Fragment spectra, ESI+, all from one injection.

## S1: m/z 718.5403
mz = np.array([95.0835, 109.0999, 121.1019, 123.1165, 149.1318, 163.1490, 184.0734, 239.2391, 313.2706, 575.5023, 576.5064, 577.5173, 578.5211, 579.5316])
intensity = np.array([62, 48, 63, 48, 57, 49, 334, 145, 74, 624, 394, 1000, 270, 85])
ann = ["", "C8H13+", "", "C9H15+", "C11H17+", "", "C5H15NO4P+", "", "C19H37O3+", "C37H67O4+", "C33H71NO4P+", "C37H69O4+", "", "C37H71O4+"]
Ion formula C39H77NO8P+; adduct and structure open. Class: Glycerophospholipids. RT 558 s.

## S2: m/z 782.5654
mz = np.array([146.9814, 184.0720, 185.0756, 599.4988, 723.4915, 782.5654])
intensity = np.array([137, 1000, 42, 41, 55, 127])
ann = ["C2H5NaO4P+", "", "", "", "C39H73NaO8P+ (C3H9N lost)", "precursor"]
Ion formula C42H82NNaO8P+; adduct and structure open. Class: Glycerophospholipids. RT 559 s.

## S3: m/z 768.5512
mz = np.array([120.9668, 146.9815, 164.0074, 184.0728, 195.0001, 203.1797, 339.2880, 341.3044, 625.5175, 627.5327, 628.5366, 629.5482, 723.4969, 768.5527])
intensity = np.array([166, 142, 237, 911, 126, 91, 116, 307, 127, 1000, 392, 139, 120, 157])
ann = ["", "", "", "C5H15NO4P+", "", "", "C21H39O3+", "C21H41O3+", "C41H69O4+", "C41H71O4+", "", "C41H73O4+", "", ""]
Ion formula C43H79NO8P+; adduct and structure open. Class: Glycerophospholipids. RT 560 s.

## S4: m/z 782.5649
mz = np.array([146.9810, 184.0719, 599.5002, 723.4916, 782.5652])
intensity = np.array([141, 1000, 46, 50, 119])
ann = ["C2H5NaO4P+", "", "", "C39H73NaO8P+ (C3H9N lost)", "precursor"]
Ion formula C42H82NNaO8P+; adduct and structure open. Class: Glycerophospholipids. RT 561 s.

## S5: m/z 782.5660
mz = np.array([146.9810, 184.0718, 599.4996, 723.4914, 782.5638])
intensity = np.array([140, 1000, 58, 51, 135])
ann = ["C2H5NaO4P+", "", "", "C39H73NaO8P+ (C3H9N lost)", "precursor"]
Ion formula C42H82NNaO8P+; adduct and structure open. Class: Glycerophospholipids. RT 563 s.

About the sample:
Mass spectrometer: impact
Sample metadata: material: PA mix standards: phenazines, quinolones, homoserine lactones, rhamnolipids; setting: static 24-well plate, 37 C; time: 72 h; run type: standard
Data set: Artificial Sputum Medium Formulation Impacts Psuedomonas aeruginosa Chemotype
